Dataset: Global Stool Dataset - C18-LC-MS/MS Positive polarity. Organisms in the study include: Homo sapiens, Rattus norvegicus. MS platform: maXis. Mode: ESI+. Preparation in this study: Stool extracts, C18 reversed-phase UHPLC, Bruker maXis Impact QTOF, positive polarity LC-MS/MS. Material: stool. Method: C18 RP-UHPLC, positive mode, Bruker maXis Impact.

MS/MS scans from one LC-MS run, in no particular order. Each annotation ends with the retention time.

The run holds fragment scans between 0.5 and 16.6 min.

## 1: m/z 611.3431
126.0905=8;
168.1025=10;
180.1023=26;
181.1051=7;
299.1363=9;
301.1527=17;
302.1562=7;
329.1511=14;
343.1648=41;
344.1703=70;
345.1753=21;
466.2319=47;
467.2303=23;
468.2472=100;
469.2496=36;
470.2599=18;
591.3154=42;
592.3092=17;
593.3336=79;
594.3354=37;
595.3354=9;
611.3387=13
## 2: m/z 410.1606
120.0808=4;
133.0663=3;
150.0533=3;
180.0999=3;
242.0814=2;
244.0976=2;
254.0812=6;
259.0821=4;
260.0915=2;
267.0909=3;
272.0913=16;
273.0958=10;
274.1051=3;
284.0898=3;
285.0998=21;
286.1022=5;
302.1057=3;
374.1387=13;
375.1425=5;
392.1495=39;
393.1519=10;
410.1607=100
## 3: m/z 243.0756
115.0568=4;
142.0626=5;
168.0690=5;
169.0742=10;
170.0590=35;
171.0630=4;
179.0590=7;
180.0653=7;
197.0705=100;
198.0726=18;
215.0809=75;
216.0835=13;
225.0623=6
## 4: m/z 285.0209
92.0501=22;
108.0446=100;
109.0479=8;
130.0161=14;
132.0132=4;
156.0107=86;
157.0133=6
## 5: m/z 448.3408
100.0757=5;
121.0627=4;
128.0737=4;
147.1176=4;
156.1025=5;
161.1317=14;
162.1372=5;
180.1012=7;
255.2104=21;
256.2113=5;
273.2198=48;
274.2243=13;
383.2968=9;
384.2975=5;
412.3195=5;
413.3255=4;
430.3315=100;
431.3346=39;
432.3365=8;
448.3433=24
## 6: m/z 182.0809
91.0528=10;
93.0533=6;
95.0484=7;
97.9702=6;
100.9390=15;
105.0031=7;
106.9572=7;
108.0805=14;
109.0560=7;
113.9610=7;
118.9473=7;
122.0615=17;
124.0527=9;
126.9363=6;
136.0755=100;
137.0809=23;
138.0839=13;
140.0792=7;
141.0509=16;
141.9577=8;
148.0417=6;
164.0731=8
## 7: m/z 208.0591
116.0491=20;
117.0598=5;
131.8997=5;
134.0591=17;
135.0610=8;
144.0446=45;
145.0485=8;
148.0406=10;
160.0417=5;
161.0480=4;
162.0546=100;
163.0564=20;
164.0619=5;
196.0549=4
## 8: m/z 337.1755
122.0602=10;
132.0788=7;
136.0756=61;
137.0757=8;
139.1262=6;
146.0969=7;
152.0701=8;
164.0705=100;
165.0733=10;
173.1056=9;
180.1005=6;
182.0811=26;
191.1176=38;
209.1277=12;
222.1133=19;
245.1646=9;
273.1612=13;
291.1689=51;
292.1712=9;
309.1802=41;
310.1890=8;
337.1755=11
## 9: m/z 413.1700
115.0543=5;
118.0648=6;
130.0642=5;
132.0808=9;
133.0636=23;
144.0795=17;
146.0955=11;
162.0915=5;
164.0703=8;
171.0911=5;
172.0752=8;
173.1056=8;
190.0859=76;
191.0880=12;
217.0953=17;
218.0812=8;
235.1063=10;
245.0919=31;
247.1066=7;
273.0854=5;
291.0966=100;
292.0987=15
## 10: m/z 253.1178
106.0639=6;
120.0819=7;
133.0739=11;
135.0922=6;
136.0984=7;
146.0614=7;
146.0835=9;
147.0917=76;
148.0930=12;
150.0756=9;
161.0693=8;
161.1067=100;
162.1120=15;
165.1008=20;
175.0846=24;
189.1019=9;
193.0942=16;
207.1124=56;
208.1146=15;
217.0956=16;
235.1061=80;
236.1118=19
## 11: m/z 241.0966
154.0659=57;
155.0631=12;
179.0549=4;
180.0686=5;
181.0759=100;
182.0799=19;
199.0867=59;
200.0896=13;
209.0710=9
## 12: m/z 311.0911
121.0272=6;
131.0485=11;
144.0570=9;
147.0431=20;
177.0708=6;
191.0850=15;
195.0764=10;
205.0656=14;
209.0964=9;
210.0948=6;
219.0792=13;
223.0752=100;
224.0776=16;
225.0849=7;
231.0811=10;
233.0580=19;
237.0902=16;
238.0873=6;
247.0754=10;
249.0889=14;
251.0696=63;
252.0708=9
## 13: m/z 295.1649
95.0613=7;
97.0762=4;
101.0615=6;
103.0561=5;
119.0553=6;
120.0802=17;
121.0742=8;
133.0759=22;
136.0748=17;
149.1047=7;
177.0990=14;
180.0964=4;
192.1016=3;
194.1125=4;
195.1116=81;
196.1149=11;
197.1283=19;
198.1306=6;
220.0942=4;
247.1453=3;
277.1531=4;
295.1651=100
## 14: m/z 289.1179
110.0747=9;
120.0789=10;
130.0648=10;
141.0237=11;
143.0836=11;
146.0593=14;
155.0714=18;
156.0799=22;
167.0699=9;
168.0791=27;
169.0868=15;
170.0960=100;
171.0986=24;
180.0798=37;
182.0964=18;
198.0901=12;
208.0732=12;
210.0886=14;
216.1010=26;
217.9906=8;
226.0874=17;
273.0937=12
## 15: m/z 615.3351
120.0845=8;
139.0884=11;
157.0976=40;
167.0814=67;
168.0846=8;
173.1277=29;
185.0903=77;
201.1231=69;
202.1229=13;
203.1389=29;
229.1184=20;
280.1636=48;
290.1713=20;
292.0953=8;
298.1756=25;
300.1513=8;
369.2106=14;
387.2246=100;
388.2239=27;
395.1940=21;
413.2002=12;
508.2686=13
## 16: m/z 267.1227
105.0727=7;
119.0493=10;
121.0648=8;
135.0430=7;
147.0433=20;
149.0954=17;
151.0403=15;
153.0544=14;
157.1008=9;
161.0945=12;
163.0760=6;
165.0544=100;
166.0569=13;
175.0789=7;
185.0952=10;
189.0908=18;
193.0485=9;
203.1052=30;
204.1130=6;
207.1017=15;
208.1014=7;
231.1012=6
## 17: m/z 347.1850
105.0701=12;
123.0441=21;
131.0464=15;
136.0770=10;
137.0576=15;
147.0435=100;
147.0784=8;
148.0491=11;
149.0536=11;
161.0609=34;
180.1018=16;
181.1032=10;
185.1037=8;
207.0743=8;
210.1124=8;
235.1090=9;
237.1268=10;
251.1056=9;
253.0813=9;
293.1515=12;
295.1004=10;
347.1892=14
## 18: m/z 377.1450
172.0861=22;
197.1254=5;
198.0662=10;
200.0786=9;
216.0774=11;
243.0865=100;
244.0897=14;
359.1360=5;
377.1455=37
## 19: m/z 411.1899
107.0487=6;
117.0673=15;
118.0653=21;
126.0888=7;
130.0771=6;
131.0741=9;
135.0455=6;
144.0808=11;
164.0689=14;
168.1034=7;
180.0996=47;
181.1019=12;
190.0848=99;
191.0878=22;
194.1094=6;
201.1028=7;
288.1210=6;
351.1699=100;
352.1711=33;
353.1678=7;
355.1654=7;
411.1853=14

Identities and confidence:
1 (611.3431): Likely formula C33H46N4O7 ([M+H]+, ion C33H47N4O7+). Likely class: Tetrapyrroles and derivatives. RT = 5.2 min.
Candidates for C33H46N4O7 [M+H]+, with the chance of each: 0.06 CCC1C(C=C2NC(Cc3[nH]c(CC4NC(=O)C(C(C)O)=C4C)c(C)c3CCC(=O)O)=C(CCC(=O)O)C2C)NC(=O)C1C | 0.06 CC=C1C(O)NC(Cc2[nH]c(C=c3[nH]c(=C(O)C4NC(=O)C(C)C4CC)c(C)c3CCC(=O)O)c(CCC(=O)O)c2C)C1C | 0.88 something else
Peak formulas, by exact mass: 126.0905 C7H12NO+ | 168.1025 C9H14NO2+ | 180.1023 C10H14NO2+ | 301.1527 C17H21N2O3+ | 343.1648 C19H23N2O4+ | 344.1703 C16H26NO7+ | 466.2319 C26H32N3O5+ | 468.2472 C26H34N3O5+ | 470.2599 C26H36N3O5+ | 593.3336 C33H45N4O6+ (H2O lost) | 611.3387 precursor
2 (410.1606): Likely formula C23H23NO6 ([M+H]+, ion C23H24NO6+). RT = 4.4 min.
Peak formulas, by exact mass: 120.0808 C8H10N+ | 150.0533 C8H8NO2+ | 242.0814 C14H12NO3+ | 244.0976 C14H14NO3+ | 254.0812 C15H12NO3+ | 260.0915 C14H14NO4+ | 272.0913 C15H14NO4+ | 274.1051 C15H16NO4+ | 284.0898 C16H14NO4+ | 374.1387 C23H20NO4+ (2 H2O lost) | 392.1495 C23H22NO5+ (H2O lost) | 410.1607 precursor
3 (243.0756): Likely formula C13H10N2O3 ([M+H]+, ion C13H11N2O3+). RT = 2.6 min.
Candidates for C13H10N2O3 [M+H]+, with the chance of each: 0.08 Cc1nc(C(=O)O)cc2c1[nH]c1ccc(O)cc12 (in silico) | 0.04 5-(6-hydroxy-1H-indol-3-yl)-1H-pyrrole-2-carboxylic acid, O=C(O)c1ccc(-c2c[nH]c3cc(O)ccc23)[nH]1 | 0.03 Cc1nc(C(=O)O)cc2c1[nH]c1cc(O)ccc12 (in silico) | 0.03 5-(4-hydroxy-1H-indol-3-yl)-1H-pyrrole-2-carboxylic acid, O=C(O)c1ccc(-c2c[nH]c3cccc(O)c23)[nH]1 | 0.82 something else
Peak formulas, by exact mass: 169.0742 C11H9N2+ (C2H2O3 lost) | 170.0590 C11H8NO+ (C2H3NO2 lost) | 179.0590 C12H7N2+ (CH2O2 + H2O lost) | 197.0705 C12H9N2O+ (CH2O2 lost) | 215.0809 C12H11N2O2+ (CO lost)
4 (285.0209): Level 3: C10H9ClN4O2S | [M+H]+ | Sulfachloropyridazine or isomer | c1(NS(=O)(=O)c2ccc(N)cc2)ccc(Cl)nn1. Belongs to Benzenoids > Benzene and substituted derivatives. RT = 3.6 min.
Peak formulas, by exact mass: 92.0501 C6H6N+ | 108.0446 C6H6NO+ | 130.0161 C4H5ClN3+ | 156.0107 C6H6NO2S+
5 (448.3408): The ion is C27H46NO4+. Likely class: Steroids and steroid derivatives. RT = 5.2 min.
Peak formulas, by exact mass: 100.0757 C5H10NO+ | 147.1176 C11H15+ | 156.1025 C8H14NO2+ | 161.1317 C12H17+ | 180.1012 C10H14NO2+ | 255.2104 C19H27+ | 273.2198 C19H29O+ | 412.3195 C27H42NO2+ (2 H2O lost) | 430.3315 C27H44NO3+ (H2O lost) | 448.3433 precursor
6 (182.0809): Likely formula C9H11NO3 ([M+H]+, ion C9H12NO3+). RT = 4.3 min.
Peak formulas, by exact mass: 91.0528 C7H7+ (C2H5NO3 lost) | 93.0533 C3H9O3+ (C6H3N lost) | 95.0484 C6H7O+ (C3H5NO2 lost) | 108.0805 C7H10N+ (C2H2O3 lost) | 136.0755 C8H10NO+ (CH2O2 lost)
7 (208.0591): Likely formula C10H9NO4 ([M+H]+, ion C10H10NO4+). Likely class: Indoles and derivatives. RT = 2.1 min.
Candidates for C10H9NO4 [M+H]+, with the chance of each: 0.14 2-(7-hydroxy-2-oxo-1,3-dihydroindol-3-yl)acetic acid, O=C(O)CC1C(=O)Nc2c(O)cccc21 | 0.05 2-(6-hydroxy-2-oxo-1,3-dihydroindol-3-yl)acetic acid, O=C(O)CC1C(=O)Nc2cc(O)ccc21 | 0.03 2-(5-hydroxy-2-oxo-1,3-dihydroindol-3-yl)acetic acid, O=C(O)CC1C(=O)Nc2ccc(O)cc21 (in silico) | 0.78 something else
Peak formulas, by exact mass: 116.0491 C8H6N+ (C2H4O4 lost) | 134.0591 C8H8NO+ (C2H2O3 lost) | 144.0446 C9H6NO+ (CH2O2 + H2O lost) | 162.0546 C9H8NO2+ (CH2O2 lost)
8 (337.1755): The ion is C17H25N2O5+. RT = 4.7 min.
Peak formulas, by exact mass: 122.0602 C7H8NO+ | 136.0756 C8H10NO+ | 146.0969 C10H12N+ | 152.0701 C8H10NO2+ | 164.0705 C9H10NO2+ | 173.1056 C11H13N2+ | 180.1005 C10H14NO2+ | 182.0811 C9H12NO3+ | 191.1176 C11H15N2O+ | 209.1277 C11H17N2O2+ | 222.1133 C12H16NO3+ | 245.1646 C15H21N2O+ (C2H4O4 lost) | 291.1689 C16H23N2O3+ (CH2O2 lost) | 309.1802 C16H25N2O4+ (CO lost) | 337.1755 precursor
9 (413.1700): Likely formula C22H24N2O6 ([M+H]+, ion C22H25N2O6+). Likely class: Carboxylic acids and derivatives. RT = 3.8 min.
Candidates for C22H24N2O6 [M+H]+, with the chance of each: 0.21 O=C(O)CN1C(=O)C(NC(CC(O)c2ccccc2)C(=O)O)CCc2ccccc21 (in silico) | 0.79 something else
Peak formulas, by exact mass: 115.0543 C9H7+ | 118.0648 C8H8N+ | 130.0642 C9H8N+ | 132.0808 C9H10N+ | 133.0636 C9H9O+ | 144.0795 C10H10N+ | 146.0955 C10H12N+ | 162.0915 C10H12NO+ | 164.0703 C9H10NO2+ | 171.0911 C11H11N2+ | 172.0752 C11H10NO+ | 173.1056 C11H13N2+ | 190.0859 C11H12NO2+ | 217.0953 C12H13N2O2+ | 218.0812 C12H12NO3+ | 235.1063 C12H15N2O3+ | 245.0919 C13H13N2O3+ | 247.1066 C13H15N2O3+ | 273.0854 C14H13N2O4+ | 291.0966 C14H15N2O5+
10 (253.1178): Likely formula C12H16N2O4 ([M+H]+, ion C12H17N2O4+). Likely class: Diazines. RT = 3.7 min.
Candidates for C12H16N2O4 [M+H]+, with the chance of each: 0.43 3-ethyl-2,5-pyrazinedipropanoic acid, CCc1nc(CCC(=O)O)cnc1CCC(=O)O | 0.11 Cc1nc(CCC(=O)O)c(C)nc1CCC(=O)O | 0.03 O=C(O)CCCc1cnc(CCCC(=O)O)cn1 (in silico) | 0.43 something else
Peak formulas, by exact mass: 106.0639 C7H8N+ | 135.0922 C8H11N2+ | 147.0917 C9H11N2+ | 150.0756 C5H12NO4+ | 161.0693 C9H9N2O+ (C3H8O3 lost) | 161.1067 C10H13N2+ (C2H4O4 lost) | 165.1008 C9H13N2O+ (C3H4O3 lost) | 189.1019 C11H13N2O+ (CH2O2 + H2O lost) | 207.1124 C11H15N2O2+ (CH2O2 lost) | 217.0956 C12H13N2O2+ (2 H2O lost) | 235.1061 C12H15N2O3+ (H2O lost)
11 (241.0966): Likely formula C14H12N2O2 ([M+H]+, ion C14H13N2O2+). RT = 4.4 min.
Peak formulas, by exact mass: 154.0659 C11H8N+ (C3H5NO2 lost) | 181.0759 C12H9N2+ (C2H4O2 lost) | 199.0867 C12H11N2O+ (C2H2O lost) | 209.0710 C13H9N2O+ (CH4O lost)
12 (311.0911): The ion is C18H15O5+. RT = 4.6 min.
Peak formulas, by exact mass: 121.0272 C7H5O2+ | 131.0485 C9H7O+ | 147.0431 C9H7O2+ | 191.0850 C15H11+ | 205.0656 C15H9O+ | 209.0964 C15H13O+ | 219.0792 C16H11O+ (C2H4O4 lost) | 223.0752 C15H11O2+ (C3H4O3 lost) | 231.0811 C17H11O+ (CH4O4 lost) | 233.0580 C16H9O2+ (C2H6O3 lost) | 237.0902 C16H13O2+ (C2H2O3 lost) | 247.0754 C17H11O2+ (CH2O2 + H2O lost) | 249.0889 C17H13O2+ (CH2O3 lost) | 251.0696 C16H11O3+ (C2H4O2 lost)
13 (295.1649): The ion is C15H23N2O4+. RT = 2.6 min.
Peak formulas, by exact mass: 95.0613 C5H7N2+ | 97.0762 C5H9N2+ | 120.0802 C8H10N+ | 133.0759 C8H9N2+ | 136.0748 C8H10NO+ | 192.1016 C11H14NO2+ | 195.1116 C10H15N2O2+ | 197.1283 C10H17N2O2+ (C5H6O2 lost) | 247.1453 C14H19N2O2+ (CH4O2 lost) | 277.1531 C15H21N2O3+ (H2O lost) | 295.1651 precursor
14 (289.1179): Likely formula C15H16N2O4 ([M+H]+, ion C15H17N2O4+). RT = 2.9 min.
Candidates for C15H16N2O4 [M+H]+, with the chance of each: 0.49 O=C(O)CCC1NC(C(=O)O)Cc2c1[nH]c1ccccc21 | 0.09 O=C(O)CCC1(C(=O)O)NCCc2c1[nH]c1ccccc21 | 0.42 something else
Peak formulas, by exact mass: 130.0648 C9H8N+ | 146.0593 C9H8NO+ | 156.0799 C11H10N+ | 167.0699 C9H11O3+ | 168.0791 C12H10N+ | 170.0960 C12H12N+ | 180.0798 C13H10N+ | 182.0964 C13H12N+ | 198.0901 C13H12NO+ (C2H5NO3 lost) | 216.1010 C13H14NO2+ (C2H3NO2 lost) | 226.0874 C14H12NO2+ (CH5NO2 lost)
15 (615.3351): Likely formula C27H46N6O10 ([M+H]+, ion C27H47N6O10+). Likely class: Polypeptides. RT = 4.0 min.
Peak formulas, by exact mass: 157.0976 C7H13N2O2+ | 167.0814 C8H11N2O2+ | 173.1277 C8H17N2O2+ | 201.1231 C9H17N2O3+ | 202.1229 C13H16NO+ | 203.1389 C9H19N2O3+ | 280.1636 C14H22N3O3+ | 290.1713 C12H24N3O5+ | 292.0953 C18H14NO3+ | 298.1756 C14H24N3O4+ | 300.1513 C8H22N5O7+ | 395.1940 C18H27N4O6+
16 (267.1227): The ion is C14H19O5+. RT = 4.9 min.
Peak formulas, by exact mass: 119.0493 C8H7O+ | 121.0648 C8H9O+ | 135.0430 C8H7O2+ | 147.0433 C9H7O2+ | 149.0954 C10H13O+ | 153.0544 C8H9O3+ | 157.1008 C12H13+ | 161.0945 C11H13O+ | 163.0760 C10H11O2+ | 165.0544 C9H9O3+ | 185.0952 C13H13O+ (CH6O4 lost) | 189.0908 C12H13O2+ (C2H6O3 lost) | 193.0485 C10H9O4+ (C4H10O lost) | 203.1052 C13H15O2+ (CH2O2 + H2O lost) | 207.1017 C12H15O3+ (C2H4O2 lost) | 231.1012 C14H15O3+ (2 H2O lost)
17 (347.1850): The ion is C20H27O5+. RT = 4.3 min.
Peak formulas, by exact mass: 105.0701 C8H9+ | 123.0441 C7H7O2+ | 147.0435 C9H7O2+ | 237.1268 C17H17O+ | 251.1056 C17H15O2+ (C3H12O3 lost) | 293.1515 C20H21O2+ (3 H2O lost)
18 (377.1450): Formula C17H20N4O6, ion [M+H]+. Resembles Riboflavin (Cc1cc2nc3c(=O)[nH]c(=O)nc-3n(CC(O)C(O)C(O)CO)c2cc1C) but not peak for peak; possibly an isomer. (Organoheterocyclic compounds > Pteridines and derivatives). RT = 3.3 min.
Peak formulas, by exact mass: 172.0861 C10H10N3+ | 198.0662 C11H8N3O+ | 359.1360 C17H19N4O5+ (H2O lost) | 377.1455 precursor
19 (411.1899): Likely formula C23H26N2O5 ([M+H]+, ion C23H27N2O5+). Likely class: Carboxylic acids and derivatives. RT = 5.2 min.
Candidates for C23H26N2O5 [M+H]+, with the chance of each: 0.11 COC(=O)C(CCc1ccccc1)NC1CCc2ccccc2N(CC(=O)O)C1=O (in silico) | 0.05 O=C(O)CN1C(=O)C(NC(CCCc2ccccc2)C(=O)O)CCc2ccccc21 (in silico) | 0.84 something else
Peak formulas, by exact mass: 107.0487 C7H7O+ | 118.0653 C8H8N+ | 144.0808 C10H10N+ | 164.0689 C9H10NO2+ | 190.0848 C11H12NO2+ | 201.1028 C12H13N2O+ | 288.1210 C16H18NO4+ | 351.1699 C21H23N2O3+ (C2H4O2 lost) | 355.1654 C20H23N2O4+ (C3H4O lost) | 411.1853 precursor
